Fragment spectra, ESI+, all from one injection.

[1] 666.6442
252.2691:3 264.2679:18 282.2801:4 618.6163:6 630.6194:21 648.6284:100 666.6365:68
The ion is C42H84NO4+. Confidence 1.00. tR 8.2 min.
Fragment ions: 264.2679 C18H34N+; 282.2801 C18H36NO+; 618.6163 C41H80NO2+ (loss of CH4O2); 630.6194 C42H80NO2+ (loss of 2 H2O); 648.6284 C42H82NO3+ (loss of H2O); 666.6365 precursor

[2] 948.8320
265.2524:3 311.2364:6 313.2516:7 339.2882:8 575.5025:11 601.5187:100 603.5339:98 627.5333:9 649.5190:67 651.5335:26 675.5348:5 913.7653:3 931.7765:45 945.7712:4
Unknown. tR 10.3 min.

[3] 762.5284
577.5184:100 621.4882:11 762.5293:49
The ion is C40H77NO10P+. Confidence 1.00. tR 5.8 min.
Fragment ions: 577.5184 C37H69O4+; 762.5293 precursor

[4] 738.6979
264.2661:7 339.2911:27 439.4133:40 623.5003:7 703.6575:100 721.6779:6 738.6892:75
The ion is C46H92NO5+. Class: Glycerolipids. Confidence 1.00. tR 9.9 min.
Fragment ions: 264.2661 C18H34N+; 339.2911 C24H37N+•; 439.4133 C28H55O3+; 703.6575 C46H87O4+ (loss of H2O + NH3); 738.6892 precursor

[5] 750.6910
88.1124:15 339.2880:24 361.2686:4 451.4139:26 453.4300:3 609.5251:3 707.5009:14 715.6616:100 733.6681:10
C47H92NO5+; most likely C47H88O5 as [M+NH4]+. No structure assigned. Confidence 0.98. tR 9.7 min.
Fragment ions: 339.2880 C21H39O3+; 451.4139 C29H55O3+; 715.6616 C47H87O4+ (loss of H2O + NH3); 733.6681 C47H89O5+ (loss of NH3)

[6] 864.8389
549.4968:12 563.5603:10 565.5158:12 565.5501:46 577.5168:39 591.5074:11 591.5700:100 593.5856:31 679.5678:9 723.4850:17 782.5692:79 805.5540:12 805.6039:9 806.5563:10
C55H110NO5+; most likely C55H106O5 as [M+NH4]+. No structure assigned. Confidence 0.97. tR 11.3 min.
Fragment ions: 565.5158 C36H69O4+; 565.5501 C37H73O3+; 591.5700 C39H75O3+; 593.5856 C39H77O3+

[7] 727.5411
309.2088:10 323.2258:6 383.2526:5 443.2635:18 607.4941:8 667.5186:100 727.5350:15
Unknown. tR 3.3 min.

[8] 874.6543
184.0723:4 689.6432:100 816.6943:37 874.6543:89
The ion is C48H93NO10P+. Confidence 1.00. tR 8.4 min.
Fragment ions: 184.0723 C5H15NO4P+; 689.6432 C45H85O4+; 874.6543 precursor

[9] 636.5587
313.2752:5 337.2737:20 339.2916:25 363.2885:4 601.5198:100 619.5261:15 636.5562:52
The ion is C39H74NO5+. Confidence 1.00. tR 7.7 min.
Fragment ions: 337.2737 C21H37O3+; 339.2916 C24H37N+•; 363.2885 C23H39O3+; 601.5198 C39H69O4+ (loss of H2O + NH3); 619.5261 C39H71O5+ (loss of NH3); 636.5562 precursor

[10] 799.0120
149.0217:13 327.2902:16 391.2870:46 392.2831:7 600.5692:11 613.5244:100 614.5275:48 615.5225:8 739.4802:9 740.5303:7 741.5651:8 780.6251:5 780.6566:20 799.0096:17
No annotation. tR 5.7 min.

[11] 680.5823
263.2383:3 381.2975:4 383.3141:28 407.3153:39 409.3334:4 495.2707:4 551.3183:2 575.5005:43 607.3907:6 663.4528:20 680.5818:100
Ion formula probably C41H78NO6+. tR 8.5 min.
Fragment ions: 381.2975 C23H41O4+; 383.3141 C23H43O4+; 407.3153 C25H43O4+; 575.5005 C37H67O4+; 680.5818 precursor

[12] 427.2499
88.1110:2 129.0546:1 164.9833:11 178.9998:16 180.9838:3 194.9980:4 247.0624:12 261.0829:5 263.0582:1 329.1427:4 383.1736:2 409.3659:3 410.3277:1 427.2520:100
No confident match or formula. tR 4.6 min.

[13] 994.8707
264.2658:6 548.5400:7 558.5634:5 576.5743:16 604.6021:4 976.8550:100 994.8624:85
C60H116NO9+; most likely C60H115NO9 as [M+H]+. No structure assigned. Confidence 0.91. tR 9.7 min.
Fragment ions: 264.2658 C18H34N+; 548.5400 C36H70NO2+; 976.8550 C60H114NO8+ (loss of H2O); 994.8624 precursor
Candidates for C60H115NO9 [M+H]+, with the chance of each: CCCCCCCCCCCCCC=CC(O)C(COC1OC(CO)C(O)C(O)C1OC(=O)CCCCCCCCCCCCCCC)NC(=O)CCCCCCCCCCCCCCCCCCC (in silico): 0.17; CCCCCCCCCCCCCC=CC(O)C(COC1OC(COC(=O)CCCCCCCCCCCCCCC)C(O)C(O)C1O)NC(=O)CCCCCCCCCCCCCCCCCCC (in silico): 0.04; other: 0.79

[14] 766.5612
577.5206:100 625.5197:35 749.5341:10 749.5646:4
The ion is C40H81NO10P+. Confidence 0.96. tR 5.9 min.
Fragment ions: 577.5206 C37H69O4+; 749.5341 C40H78O10P+ (loss of NH3)

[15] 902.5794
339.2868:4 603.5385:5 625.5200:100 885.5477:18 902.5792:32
The ion is C47H85NO13P+. Confidence 1.00. tR 5.4 min.
Fragment ions: 885.5477 C47H82O13P+ (loss of NH3); 902.5792 precursor

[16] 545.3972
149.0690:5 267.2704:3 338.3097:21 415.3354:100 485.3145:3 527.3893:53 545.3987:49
C29H57N2O5S+; most likely C29H56N2O5S as [M+H]+. No structure assigned. Confidence 0.94. tR 4.1 min.
Fragment ions: 527.3893 C29H55N2O4S+ (loss of H2O); 545.3987 precursor
Candidates for C29H56N2O5S [M+H]+, with the chance of each: CCCCCCCCCCCCCCCCCC(=O)SCCNC(=O)CCNC(=O)C(O)C(C)(C)CO (in silico): 0.17; other: 0.83

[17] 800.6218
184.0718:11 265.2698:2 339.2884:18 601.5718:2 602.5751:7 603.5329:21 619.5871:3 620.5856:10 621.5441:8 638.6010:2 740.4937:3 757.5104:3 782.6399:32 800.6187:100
MGDG 18:1_18:1, C45H82O10, [M+NH4]+; monogalactosyldiacylglycerol by its class-specific fragments. Chain lengths come from the fragments; sn-positions and double-bond positions are open. tR 7.3 min.
Fragment ions: 339.2884 C21H39O3+; 602.5751 C44H74+•; 603.5329 C39H71O4+; 620.5856 C44H76O+•; 621.5441 C39H73O5+; 638.6010 C40H80NO4+; 800.6187 precursor

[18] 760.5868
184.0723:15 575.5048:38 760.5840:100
[M+H]+ of PC 34:1, C42H82NO8P. Confidence 0.93. tR 5.6 min.
Fragment ions: 184.0723 C5H15NO4P+; 760.5840 precursor

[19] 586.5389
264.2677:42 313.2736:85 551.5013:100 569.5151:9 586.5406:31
The ion is C35H72NO5+. Confidence 1.00. tR 7.9 min.
Fragment ions: 264.2677 C18H34N+; 313.2736 C19H37O3+; 551.5013 C35H67O4+ (loss of H2O + NH3); 569.5151 C35H69O5+ (loss of NH3); 586.5406 precursor

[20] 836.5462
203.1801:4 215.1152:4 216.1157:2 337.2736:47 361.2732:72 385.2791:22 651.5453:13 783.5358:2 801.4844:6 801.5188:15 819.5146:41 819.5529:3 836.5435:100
The ion is C46H79NO10P+. Confidence 0.99. tR 4.7 min.
Fragment ions: 203.1801 C15H23+; 337.2736 C21H37O3+; 361.2732 C23H37O3+; 651.5453 C40H76O4P+; 819.5146 C46H76O10P+ (loss of NH3); 836.5435 precursor

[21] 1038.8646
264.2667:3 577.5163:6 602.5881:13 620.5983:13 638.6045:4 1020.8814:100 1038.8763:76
Not annotated. tR 9.8 min.

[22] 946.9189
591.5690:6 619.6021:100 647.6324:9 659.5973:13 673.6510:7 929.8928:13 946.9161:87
C61H120NO5+; most likely C61H116O5 as [M+NH4]+. No structure assigned. Confidence 1.00. tR 11.7 min.
Fragment ions: 591.5690 C39H75O3+; 619.6021 C41H79O3+; 647.6324 C43H83O3+; 673.6510 C45H85O3+; 929.8928 C61H117O5+ (loss of NH3); 946.9161 precursor

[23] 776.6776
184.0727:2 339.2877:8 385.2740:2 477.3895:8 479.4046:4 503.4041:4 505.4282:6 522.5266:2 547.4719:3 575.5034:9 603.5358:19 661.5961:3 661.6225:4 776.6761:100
The ion is C48H90NO6+. Class: Glycerolipids. Confidence 0.91. tR 9.5 min.
Fragment ions: 184.0727 C9H12O4+•; 339.2877 C21H39O3+; 385.2740 C25H37O3+; 477.3895 C30H53O4+; 479.4046 C30H55O4+; 503.4041 C32H55O4+; 547.4719 C35H63O4+; 575.5034 C37H67O4+; 603.5358 C39H71O4+; 661.5961 C42H79NO4+•; 661.6225 C47H81O+; 776.6761 precursor

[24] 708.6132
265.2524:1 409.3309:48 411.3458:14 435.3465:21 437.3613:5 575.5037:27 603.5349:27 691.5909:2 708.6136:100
The ion is C43H82NO6+. Confidence 1.00. tR 8.9 min.
Fragment ions: 409.3309 C25H45O4+; 411.3458 C25H47O4+; 435.3465 C27H47O4+; 437.3613 C27H49O4+; 708.6136 precursor

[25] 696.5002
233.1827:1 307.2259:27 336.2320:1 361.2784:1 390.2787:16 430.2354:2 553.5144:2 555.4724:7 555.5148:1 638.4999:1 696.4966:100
The ion is C39H71NO7P+. Confidence 0.95. tR 6.2 min.
Fragment ions: 307.2259 C19H31O3+; 430.2354 C21H37NO6P+; 553.5144 C35H69O4+; 555.4724 C37H63O3+; 696.4966 precursor

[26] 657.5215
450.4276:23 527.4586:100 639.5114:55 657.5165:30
C37H73N2O5S+; most likely C37H72N2O5S as [M+H]+. No structure assigned. Confidence 0.96. tR 7.2 min.
Fragment ions: 450.4276 C29H56NO2+; 639.5114 C37H71N2O4S+ (loss of H2O); 657.5165 precursor
Candidates for C37H72N2O5S [M+H]+, with the chance of each: CCCCCCCCCCCCCCCCCCCCCCCCCC(=O)SCCNC(=O)CCNC(=O)C(O)C(C)(C)CO (in silico): 0.12; other: 0.88

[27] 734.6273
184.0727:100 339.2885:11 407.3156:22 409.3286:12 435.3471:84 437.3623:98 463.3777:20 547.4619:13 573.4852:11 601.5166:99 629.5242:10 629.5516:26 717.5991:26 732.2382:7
Precursor ion composition C45H84NO6+; no structure assigned. tR 9.0 min.
Fragment ions: 184.0727 C9H12O4+•; 339.2885 C21H39O3+; 407.3156 C25H43O4+; 409.3286 C25H45O4+; 435.3471 C27H47O4+; 437.3623 C27H49O4+; 463.3777 C29H51O4+; 573.4852 C37H65O4+; 601.5166 C39H69O4+; 717.5991 C45H81O6+ (loss of NH3)

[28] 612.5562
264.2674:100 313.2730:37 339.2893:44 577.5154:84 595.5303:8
The ion is C37H74NO5+. Class: Glycerolipids. Confidence 1.00. tR 7.9 min.
Fragment ions: 264.2674 C18H34N+; 313.2730 C19H37O3+; 339.2893 C21H39O3+; 577.5154 C37H69O4+ (loss of H2O + NH3); 595.5303 C37H71O5+ (loss of NH3)

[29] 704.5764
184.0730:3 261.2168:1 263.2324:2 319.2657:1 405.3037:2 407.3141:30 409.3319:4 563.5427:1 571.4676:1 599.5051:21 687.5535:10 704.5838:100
The ion is C43H78NO6+. Confidence 0.99. tR 8.3 min.
Fragment ions: 184.0730 C9H12O4+•; 407.3141 C25H43O4+; 409.3319 C25H45O4+; 687.5535 C43H75O6+ (loss of NH3); 704.5838 precursor

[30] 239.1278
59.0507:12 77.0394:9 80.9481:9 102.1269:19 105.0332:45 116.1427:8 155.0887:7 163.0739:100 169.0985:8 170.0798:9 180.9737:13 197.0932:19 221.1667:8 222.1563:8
C13H19O4+; most likely C13H18O4 as [M+H]+. No structure assigned. Confidence 0.90. tR 12.2 min.
Fragment ions: 77.0394 C6H5+; 105.0332 C7H5O+; 163.0739 C10H11O2+ (loss of C3H8O2)
Candidates for C13H18O4 [M+H]+, with the chance of each: 1-(2-hydroxypropoxy)propan-2-yl benzoate, CC(O)COCC(C)OC(=O)c1ccccc1: 0.23; 1-(1-hydroxypropan-2-yloxy)propan-2-yl benzoate, CC(CO)OCC(C)OC(=O)c1ccccc1: 0.09; other: 0.68

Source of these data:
Organism or sample type: Mus musculus
Treatment: control diet
Time: 24 weeks of age
Material: sciatic nerve
Strain: C57BL/6
Data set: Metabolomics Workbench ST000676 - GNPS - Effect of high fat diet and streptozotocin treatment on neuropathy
